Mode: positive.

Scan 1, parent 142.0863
Ion at 56.0500, int. 0.8 | Ion at 68.0498, int. 0.6 | Ion at 69.0339, int. 8.3 [C4H5O+ (C3H7NO lost)] | Ion at 72.0811, int. 2.5 [C4H10N+ (C3H2O2 lost)]
Ion at 74.0604, int. 4.4 [C3H8NO+ (C4H4O lost)] | Ion at 81.0701, int. 1.0 | Ion at 82.0654, int. 1.7 [C5H8N+ (C2H4O2 lost)] | Ion at 86.0603, int. 2.8 [C4H8NO+ (C3H4O lost)]
Ion at 96.0444, int. 0.8 | Ion at 96.0808, int. 6.3 [C6H10N+ (CH2O2 lost)] | Ion at 97.0648, int. 0.9 | Ion at 98.0602, int. 0.8
Ion at 99.0679, int. 0.7 | Ion at 100.0757, int. 10.6 [C5H10NO+ (C2H2O lost)] | Ion at 101.0254, int. 1.4 | Ion at 113.9638, int. 1.6
Ion at 114.0915, int. 1.6 [C6H12NO+ (CO lost)] | Ion at 118.9677, int. 2.1 | Ion at 124.0394, int. 1.9 | Ion at 124.0758, int. 27.0 [C7H10NO+ (H2O lost)]
Ion at 125.0595, int. 0.8 | Ion at 142.0865, int. 100.0 [precursor]
Interpretation: Ion formula C7H12NO2+; adduct and structure open. Retention 72 s.

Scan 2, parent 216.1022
Ion at 81.0337, int. 42.3 [C5H5O+] | Ion at 93.0698, int. 2.6 | Ion at 96.0445, int. 30.6 [C5H6NO+] | Ion at 121.0649, int. 100.0 [C8H9O+ (C5H5NO lost)]
Ion at 216.1028, int. 55.0 [precursor]
Interpretation: Ion C13H14NO2+, likely [M+H]+ of C13H13NO2; structure open. Retention 75 s.

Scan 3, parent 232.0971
Ion at 108.0445, int. 2.1 | Ion at 122.0602, int. 87.6 [C7H8NO+] | Ion at 140.0705, int. 2.2 | Ion at 232.0971, int. 100.0 [precursor]
Interpretation: Ion formula C13H14NO3+; adduct and structure open. Retention 83 s.

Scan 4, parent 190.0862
Ion at 81.0337, int. 79.0 [C5H5O+] | Ion at 122.0602, int. 12.9 [C7H8NO+ (C4H4O lost)] | Ion at 140.0708, int. 1.9 | Ion at 162.0916, int. 5.4 [C10H12NO+ (CO lost)]
Ion at 172.0757, int. 1.8 | Ion at 190.0863, int. 100.0 [precursor]
Interpretation: Ion formula C11H12NO2+; adduct and structure open. Retention 85 s.
Structure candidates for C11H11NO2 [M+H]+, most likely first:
- 7% 4-(furan-2-ylmethylamino)phenol, Oc1ccc(NCc2ccco2)cc1
- 5% 2-Acetyl-1-furfurylpyrrole, CC(=O)c1cccn1Cc1ccco1
- 88% other

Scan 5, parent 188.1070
Ion at 107.0729, int. 1.4 | Ion at 118.0651, int. 5.5 [C8H8N+ (C4H6O lost)] | Ion at 122.0479, int. 0.6 | Ion at 130.0860, int. 0.5
Ion at 142.1590, int. 0.8 | Ion at 144.0808, int. 7.3 [C10H10N+ (C2H4O lost)] | Ion at 146.0601, int. 27.4 [C9H8NO+ (C3H6 lost)] | Ion at 170.0601, int. 1.5
Ion at 188.1071, int. 100.0 [precursor]
Interpretation: Ion formula C12H14NO+; adduct and structure open. Retention 96 s.
Structure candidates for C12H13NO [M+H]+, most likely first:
- 17% 1-propan-2-ylindole-3-carbaldehyde, CC(C)n1cc(C=O)c2ccccc21
- 83% other

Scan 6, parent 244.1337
Ion at 108.0451, int. 0.8 | Ion at 149.1074, int. 2.0 | Ion at 152.0703, int. 1.0 [C8H10NO2+ (C7H8 lost)] | Ion at 198.0517, int. 0.7
Ion at 214.0861, int. 5.3 [C13H12NO2+ (C2H6 lost)] | Ion at 229.1101, int. 20.5 [C14H15NO2+•] | Ion at 244.1335, int. 100.0 [precursor]
Interpretation: Ion C15H18NO2+, likely [M+H]+ of C15H17NO2; structure open. Retention 100 s.

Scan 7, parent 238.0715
Ion at 84.0446, int. 2.7 | Ion at 114.0554, int. 7.1 [C5H8NO2+] | Ion at 142.0501, int. 11.0 [C6H8NO3+ (C5H4O2 lost)] | Ion at 163.0388, int. 2.5
Ion at 164.0708, int. 14.1 [C9H10NO2+ (C2H2O3 lost)] | Ion at 192.0657, int. 100.0 [C10H10NO3+ (CH2O2 lost)] | Ion at 220.0616, int. 2.1 | Ion at 238.0711, int. 38.9 [precursor]
Interpretation: Ion C11H12NO5+, likely [M+H]+ of C11H11NO5; structure open. Class: Carboxylic acids and derivatives. Retention 107 s.
Structure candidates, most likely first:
- 22% O=C(CN1C(=O)CCC1C(=O)O)c1ccco1 as [M+H]+
- 11% 2-[[2-(furan-2-yl)-2-oxoethyl]amino]pentanedioic acid, O=C(O)CCC(NCC(=O)c1ccco1)C(=O)O as [M+H-H2O]+
- 67% other

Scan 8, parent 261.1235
Ion at 51.9696, int. 1.8 | Ion at 70.0655, int. 66.0 [C4H8N+ pyrrolinium (proline/pyrrolidine immonium)] | Ion at 98.0599, int. 5.2 [C5H8NO+] | Ion at 107.0491, int. 24.1 [C7H7O+ hydroxybenzyl]
Ion at 113.0706, int. 4.1 [C5H9N2O+] | Ion at 120.0805, int. 5.3 | Ion at 136.0759, int. 54.5 [C8H10NO+ tyrosine immonium] | Ion at 147.0443, int. 4.5 [C9H7O2+]
Ion at 149.0539, int. 2.2 | Ion at 154.0734, int. 3.7 | Ion at 155.0813, int. 14.2 [C7H11N2O2+ from *C1N=C(O)C2CCCN2C1=O] | Ion at 179.7815, int. 2.4
Ion at 188.1073, int. 2.7 [C12H14NO+ (C2H3NO2 lost)] | Ion at 194.9409, int. 4.3 | Ion at 222.9712, int. 2.9 | Ion at 233.1280, int. 12.2 [C13H17N2O2+ (CO lost)]
Ion at 261.1235, int. 100.0 [precursor]
Interpretation: [M+H]+, C14H16N2O3, O=C1C(Cc2ccc(O)cc2)N=C(O)C2CCCN12, cyclo(tyrosyl-prolyl) [level 2]. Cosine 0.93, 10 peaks. Retention 167 s.

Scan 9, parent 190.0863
Ion at 53.0749, int. 0.9 | Ion at 69.0479, int. 0.9 | Ion at 81.0337, int. 2.2 [C5H5O+] | Ion at 84.9597, int. 1.5
Ion at 108.0445, int. 16.3 [C6H6NO+ (C5H6O lost)] | Ion at 115.9704, int. 1.3 | Ion at 122.0599, int. 3.8 [C7H8NO+ (C4H4O lost)] | Ion at 126.0549, int. 9.6 [C6H8NO2+ (C5H4 lost)]
Ion at 130.9054, int. 1.0 | Ion at 147.0681, int. 3.3 [C9H9NO+•] | Ion at 148.0760, int. 10.6 [C9H10NO+ (C2H2O lost)] | Ion at 155.8345, int. 1.1
Ion at 161.0839, int. 2.2 [C10H11NO+•] | Ion at 162.0916, int. 3.0 [C10H12NO+ (CO lost)] | Ion at 166.9811, int. 3.2 | Ion at 172.0749, int. 1.6 [C11H10NO+ (H2O lost)]
Ion at 190.0864, int. 100.0 [precursor]
Interpretation: Ion formula C11H12NO2+; adduct and structure open. Retention 175 s.

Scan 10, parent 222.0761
Ion at 81.0337, int. 4.6 [C5H5O+] | Ion at 101.0235, int. 3.4 | Ion at 122.0601, int. 12.2 [C7H8NO+] | Ion at 134.0602, int. 2.3
Ion at 148.0757, int. 16.9 [C9H10NO+ (C2H2O3 lost)] | Ion at 176.0707, int. 100.0 [C10H10NO2+ (CH2O2 lost)] | Ion at 204.0653, int. 6.1 [C11H10NO3+ (H2O lost)] | Ion at 204.1021, int. 2.5
Ion at 222.0763, int. 21.5 [precursor]
Interpretation: Ion C11H12NO4+, likely [M+H]+ of C11H11NO4; structure open. Retention 193 s.

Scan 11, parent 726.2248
Ion at 83.0493, int. 4.1 [C5H7O+] | Ion at 111.0442, int. 8.8 [C6H7O2+] | Ion at 129.0548, int. 8.2 [C6H9O3+] | Ion at 137.0236, int. 28.1 [C7H5O3+]
Ion at 139.0392, int. 8.6 [C7H7O3+] | Ion at 147.0440, int. 9.2 [C9H7O2+] | Ion at 157.0505, int. 6.0 [C7H9O4+] | Ion at 161.0600, int. 9.1 [C10H9O2+]
Ion at 163.0391, int. 100.0 [C9H7O3+] | Ion at 171.0645, int. 3.1 | Ion at 175.0604, int. 4.0 | Ion at 181.0495, int. 6.7 [C9H9O4+]
Ion at 191.0342, int. 4.2 [C10H7O4+] | Ion at 217.0711, int. 11.9 [C9H13O6+] | Ion at 233.0447, int. 20.9 [C12H9O5+] | Ion at 242.2831, int. 3.2
Ion at 255.0660, int. 5.7 [C15H11O4+] | Ion at 283.0605, int. 51.7 [C16H11O5+] | Ion at 301.0707, int. 16.5 [C16H13O6+] | Ion at 325.0717, int. 47.2 [C18H13O6+]
Ion at 343.0833, int. 7.3 | Ion at 517.1333, int. 5.1 [C25H25O12+]
Interpretation: Best ion formula, uncertain: C32H40NO18+. Retention 240 s.

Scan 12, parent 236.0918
Ion at 115.0392, int. 2.3 | Ion at 122.0602, int. 9.9 [C7H8NO+] | Ion at 138.0664, int. 8.2 | Ion at 148.0394, int. 3.2
Ion at 148.0761, int. 3.9 | Ion at 162.0916, int. 10.7 [C10H12NO+ (C2H2O3 lost)] | Ion at 172.0756, int. 4.8 [C11H10NO+ (CH2O2 + H2O lost)] | Ion at 190.0864, int. 100.0 [C11H12NO2+ (CH2O2 lost)]
Ion at 195.0879, int. 52.2 | Ion at 218.0815, int. 12.0 [C12H12NO3+ (H2O lost)] | Ion at 236.0919, int. 21.0 [precursor]
Interpretation: Ion formula C12H14NO4+; adduct and structure open. Retention 255 s.
Structure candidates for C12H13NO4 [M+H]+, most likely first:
- 14% 2-methyl-2-(3-oxo-4H-1,4-benzoxazin-2-yl)propanoic acid, CC(C)(C(=O)O)C1Oc2ccccc2NC1=O
- 86% other

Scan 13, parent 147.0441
Ion at 91.0543, int. 23.6 [C7H7+ (C2O2 lost)] | Ion at 119.0492, int. 81.5 [C8H7O+ (CO lost)] | Ion at 123.9647, int. 2.1 | Ion at 128.9508, int. 2.3
Ion at 147.0442, int. 100.0 [precursor]
Interpretation: Ion formula C9H7O2+; adduct and structure open. Retention 262 s.

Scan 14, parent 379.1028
Ion at 67.0549, int. 2.3 [C5H7+] | Ion at 83.0496, int. 3.1 [C5H7O+] | Ion at 95.0493, int. 10.0 [C6H7O+] | Ion at 111.0442, int. 10.0 [C6H7O2+]
Ion at 135.0448, int. 4.3 [C8H7O2+] | Ion at 139.0391, int. 12.3 [C7H7O3+] | Ion at 145.0286, int. 4.7 [C9H5O2+] | Ion at 163.0391, int. 100.0 [C9H7O3+]
Ion at 187.0394, int. 4.9 [C11H7O3+] | Ion at 199.0603, int. 25.8 | Ion at 319.0814, int. 2.8 | Ion at 379.1009, int. 6.3 [precursor]
Interpretation: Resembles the [M+H-H2O]+ spectrum of Chlorogenic Acid (O=C(C=Cc1ccc(O)c(O)c1)OC1CC(O)(C(=O)O)CC(O)C1O, m/z 337.0918); the precursor differs by +C2H2O. 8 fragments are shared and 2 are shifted. That gives C18H19O9+. The scaffold is a hypothesis. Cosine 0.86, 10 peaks. Retention 262 s.

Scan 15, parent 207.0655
Ion at 68.9975, int. 3.5 | Ion at 91.0543, int. 3.0 | Ion at 97.0286, int. 2.8 | Ion at 105.0698, int. 7.9 [C8H9+]
Ion at 115.0544, int. 4.3 [C9H7+ (C2H4O4 lost)] | Ion at 115.9642, int. 3.5 | Ion at 117.0697, int. 5.4 [C9H9+ (C2H2O4 lost)] | Ion at 119.0494, int. 4.2 [C8H7O+ (C3H4O3 lost)]
Ion at 123.0446, int. 2.3 | Ion at 133.0648, int. 5.9 [C9H9O+ (C2H2O3 lost)] | Ion at 137.0237, int. 12.8 [C7H5O3+ (C4H6O lost)] | Ion at 137.0602, int. 2.7
Ion at 145.0648, int. 2.3 | Ion at 147.0443, int. 10.2 [C9H7O2+ (C2H4O2 lost)] | Ion at 161.0600, int. 17.0 [C10H9O2+ (CH2O2 lost)] | Ion at 161.0963, int. 3.2
Ion at 163.0389, int. 2.9 | Ion at 165.0185, int. 99.6 [C8H5O4+ (C3H6 lost)] | Ion at 165.0549, int. 6.6 [C9H9O3+ (C2H2O lost)] | Ion at 179.0705, int. 11.2 [C10H11O3+ (CO lost)]
Ion at 189.0548, int. 100.0 [C11H9O3+ (H2O lost)] | Ion at 207.0656, int. 95.0 [precursor]
Interpretation: Ion formula C11H11O4+; adduct and structure open. Retention 272 s.

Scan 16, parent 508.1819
Ion at 137.0235, int. 100.0 [C7H5O3+] | Ion at 161.0601, int. 2.1 | Ion at 189.0548, int. 39.0 [C11H9O3+] | Ion at 207.0658, int. 3.2
Ion at 257.0811, int. 18.6 [C15H13O4+] | Ion at 271.0962, int. 2.6 | Ion at 299.0918, int. 3.1
Interpretation: Best ion formula, uncertain: C24H30NO11+. Another ion of the same compound would help confirm this. Retention 276 s.

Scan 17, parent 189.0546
Ion at 59.9191, int. 2.7 | Ion at 68.1001, int. 2.6 | Ion at 68.9975, int. 7.9 [C3HO2+] | Ion at 91.0545, int. 6.5 [C7H7+ (C4H2O3 lost)]
Ion at 105.0698, int. 13.8 [C8H9+ (C3O3 lost)] | Ion at 115.0545, int. 6.5 [C9H7+ (C2H2O3 lost)] | Ion at 133.0648, int. 10.8 [C9H9O+ (C2O2 lost)] | Ion at 137.9861, int. 5.2
Ion at 161.0598, int. 12.2 [C10H9O2+ (CO lost)] | Ion at 165.9819, int. 6.1 | Ion at 181.8876, int. 2.6 | Ion at 189.0548, int. 100.0 [precursor]
Interpretation: Ion formula C11H9O3+; adduct and structure open. Retention 278 s.

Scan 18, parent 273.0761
Ion at 163.0389, int. 8.3 [C9H7O3+] | Ion at 169.1128, int. 5.8 | Ion at 199.0755, int. 15.6 [C13H11O2+ (C2H2O3 lost)] | Ion at 203.0704, int. 22.2 [C12H11O3+ (C3H2O2 lost)]
Ion at 209.0596, int. 10.4 [C14H9O2+ (CH2O2 + H2O lost)] | Ion at 213.0548, int. 45.2 [C13H9O3+ (C2H4O2 lost)] | Ion at 227.0706, int. 45.5 [C14H11O3+ (CH2O2 lost)] | Ion at 229.0864, int. 8.5 [C14H13O3+ (CO2 lost)]
Ion at 231.0654, int. 100.0 [C13H11O4+ (C2H2O lost)] | Ion at 245.0812, int. 9.1 [C14H13O4+ (CO lost)] | Ion at 255.0644, int. 28.2 | Ion at 273.0756, int. 85.1 [precursor]
Interpretation: Ion formula C15H13O5+; adduct and structure open. Retention 297 s.

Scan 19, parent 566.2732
Ion at 83.0606, int. 2.5 | Ion at 86.0966, int. 4.9 [C5H12N+] | Ion at 95.0604, int. 2.0 | Ion at 110.0714, int. 78.1 [C5H8N3+]
Ion at 132.0812, int. 2.9 | Ion at 155.0921, int. 2.4 | Ion at 156.0770, int. 100.0 [C6H10N3O2+] | Ion at 159.0918, int. 57.7 [C10H11N2+]
Ion at 170.0605, int. 4.6 [C11H8NO+] | Ion at 187.0873, int. 2.9 | Ion at 213.1226, int. 3.3 | Ion at 229.0496, int. 2.7
Ion at 255.0649, int. 3.6 | Ion at 283.0605, int. 4.9 [C16H11O5+] | Ion at 297.0760, int. 7.1 [C17H13O5+] | Ion at 315.0850, int. 6.0
Ion at 324.1464, int. 2.7 | Ion at 325.1315, int. 2.3 | Ion at 342.1574, int. 4.6 [C17H20N5O3+] | Ion at 494.3989, int. 2.1
Ion at 553.8151, int. 2.3 | Ion at 566.2761, int. 3.8 [precursor]
Interpretation: Ion C28H36N7O6+, likely [M+H]+ of C28H35N7O6; structure open. Class: Polypeptides. Retention 299 s.
Structure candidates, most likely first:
- 14% CCC(C)C(NC(=O)C1CCC(=O)N1)C(=O)NC(Cc1c[nH]c2ccccc12)C(=O)NC(Cc1cnc[nH]1)C(=O)O as [M+H]+ (in silico)
- 4% CC(C)CC(NC(=O)C1CCC(=O)N1)C(=O)NC(Cc1c[nH]c2ccccc12)C(=O)NC(Cc1cnc[nH]1)C(=O)O as [M+H]+ (in silico)
- 3% CCC(C)C(NC(=O)C(N)CCC(=O)O)C(=O)NC(Cc1c[nH]c2ccccc12)C(=O)NC(Cc1cnc[nH]1)C(=O)O as [M+H-H2O]+ (in silico)
- 79% other

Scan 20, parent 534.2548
Ion at 84.0445, int. 11.5 [C4H6NO+] | Ion at 86.0966, int. 9.3 [C5H12N+] | Ion at 129.0659, int. 13.8 [C5H9N2O2+] | Ion at 132.1020, int. 3.3
Ion at 136.0758, int. 100.0 [C8H10NO+] | Ion at 163.0391, int. 6.5 [C9H7O3+] | Ion at 212.1042, int. 6.1 | Ion at 215.0335, int. 2.0
Ion at 240.0981, int. 14.2 [C10H14N3O4+] | Ion at 283.0602, int. 5.6 [C16H11O5+] | Ion at 295.1654, int. 18.1 [C15H23N2O4+] | Ion at 325.0720, int. 5.2
Ion at 375.1675, int. 2.7 | Ion at 403.1620, int. 4.8 [C19H23N4O6+]
Interpretation: Ion C25H36N5O8+, likely [M+H]+ of C25H35N5O8; structure open. Class: Polypeptides. Retention 303 s.
Structure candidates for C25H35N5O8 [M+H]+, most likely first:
- 10% CC(C)CC(NC(=O)C(Cc1ccc(O)cc1)NC(=O)C(CCC(N)=O)NC(=O)C1CCC(=O)N1)C(=O)O (in silico)
- 3% CCC(C)C(NC(=O)C(Cc1ccc(O)cc1)NC(=O)C(CCC(N)=O)NC(=O)C1CCC(=O)N1)C(=O)O (in silico)
- 87% other

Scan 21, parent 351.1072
Ion at 83.0494, int. 4.3 [C5H7O+] | Ion at 101.0600, int. 2.2 | Ion at 111.0442, int. 36.9 [C6H7O2+] | Ion at 129.0545, int. 7.1 [C6H9O3+]
Ion at 145.0288, int. 18.6 [C9H5O2+] | Ion at 177.0547, int. 100.0 [C10H9O3+] | Ion at 195.0654, int. 45.7 [C10H11O4+]
Interpretation: Ion formula C17H19O8+; adduct and structure open. Retention 308 s.

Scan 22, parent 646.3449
Ion at 57.0341, int. 11.0 [C3H5O+] | Ion at 71.0495, int. 50.4 [C4H7O+] | Ion at 75.0444, int. 7.7 [C3H7O2+] | Ion at 83.0494, int. 14.0 [C5H7O+]
Ion at 85.0286, int. 100.0 [C4H5O2+] | Ion at 97.0290, int. 4.2 [C5H5O2+] | Ion at 107.0857, int. 3.6 | Ion at 109.0727, int. 3.3
Ion at 111.0442, int. 9.5 [C6H7O2+] | Ion at 127.0386, int. 6.0 [C6H7O3+] | Ion at 129.0547, int. 50.2 [C6H9O3+] | Ion at 145.0493, int. 3.9
Ion at 146.0815, int. 3.9 | Ion at 147.0651, int. 9.3 [C6H11O4+] | Ion at 154.0648, int. 3.3 | Ion at 164.0919, int. 3.2
Ion at 166.1238, int. 2.7 | Ion at 229.1213, int. 4.4 | Ion at 234.2346, int. 3.4 | Ion at 239.1797, int. 10.2 [C18H23+]
Ion at 285.1851, int. 41.8 [C19H25O2+] | Ion at 431.2388, int. 4.4
Interpretation: Ion C31H52NO13+, likely [M+NH4]+ of C31H48O13; structure open. Class: Prenol lipids. Retention 317 s.
Structure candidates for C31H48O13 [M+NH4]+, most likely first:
- 17% C=C1C2CCC3C4(C)CC(OC5OC(CO)C(O)C(O)C5OC5OC(C)C(O)C(O)C5O)CC(C(=O)O)C4CCC3(C2)C1O (in silico)
- 83% other

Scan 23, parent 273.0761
Ion at 79.0544, int. 2.4 | Ion at 87.0477, int. 2.0 | Ion at 95.0487, int. 3.1 | Ion at 123.0443, int. 21.1 [C7H7O2+]
Ion at 126.9366, int. 2.1 | Ion at 135.0444, int. 10.8 [C8H7O2+] | Ion at 137.0234, int. 2.9 | Ion at 163.0392, int. 100.0 [C9H7O3+]
Ion at 175.0389, int. 2.9 | Ion at 181.0492, int. 6.6 [C9H9O4+ (C6H4O lost)] | Ion at 185.0601, int. 2.5 | Ion at 199.0757, int. 5.4 [C13H11O2+ (C2H2O3 lost)]
Ion at 203.0689, int. 3.7 | Ion at 213.0543, int. 7.0 [C13H9O3+ (C2H4O2 lost)] | Ion at 227.0708, int. 9.2 [C14H11O3+ (CH2O2 lost)] | Ion at 231.0656, int. 11.4 [C13H11O4+ (C2H2O lost)]
Ion at 245.0801, int. 4.8 | Ion at 255.0658, int. 12.5 [C15H11O4+ (H2O lost)] | Ion at 258.8205, int. 2.3 | Ion at 273.0755, int. 40.5 [precursor]
Interpretation: Ion formula C15H13O5+; adduct and structure open. Retention 322 s.

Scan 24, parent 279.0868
Ion at 135.0441, int. 2.7 | Ion at 137.0602, int. 2.0 | Ion at 145.0285, int. 4.4 [C9H5O2+] | Ion at 149.0235, int. 2.1
Ion at 163.0391, int. 69.6 [C9H7O3+] | Ion at 169.0497, int. 100.0 [C8H9O4+] | Ion at 279.0872, int. 38.1 [precursor]
Interpretation: C14H15O6+ fits the precursor and fragments; [M+H]+ of C14H14O6. Structure not assigned. Retention 360 s.

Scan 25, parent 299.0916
Ion at 70.0655, int. 3.1 | Ion at 81.0337, int. 2.7 | Ion at 86.0963, int. 2.0 | Ion at 91.0542, int. 4.4 [C7H7+]
Ion at 105.0700, int. 3.7 | Ion at 115.0542, int. 3.3 | Ion at 116.0707, int. 9.2 | Ion at 119.0494, int. 2.6
Ion at 133.0645, int. 9.3 [C9H9O+] | Ion at 137.0240, int. 8.1 [C7H5O3+] | Ion at 137.0599, int. 34.8 [C8H9O2+] | Ion at 143.0496, int. 2.9
Ion at 156.1025, int. 2.7 | Ion at 161.0599, int. 25.5 [C10H9O2+] | Ion at 171.0445, int. 6.5 [C11H7O2+] | Ion at 171.0602, int. 2.0
Ion at 189.0548, int. 100.0 [C11H9O3+] | Ion at 193.8889, int. 2.0 | Ion at 281.0800, int. 2.5 | Ion at 299.0925, int. 6.4 [precursor]
Interpretation: Ion formula C17H15O5+; adduct and structure open. Retention 363 s.

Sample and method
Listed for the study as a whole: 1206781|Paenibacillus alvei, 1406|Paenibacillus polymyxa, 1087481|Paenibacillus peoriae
Acquired on: Q Exactive
Study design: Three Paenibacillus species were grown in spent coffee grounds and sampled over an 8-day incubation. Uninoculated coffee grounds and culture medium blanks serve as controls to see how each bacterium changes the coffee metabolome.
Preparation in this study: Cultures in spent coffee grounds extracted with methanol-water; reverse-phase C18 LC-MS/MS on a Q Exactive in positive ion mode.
Time: 2 days
Extract: methanol-water 1:1
Material: spent coffee grounds
Treatment: uninoculated control
Method: C18 positive mode Q Exactive
Dataset: Paenibacillus in spent coffee grounds
Tags: Paenibacillus, Coffee, Food
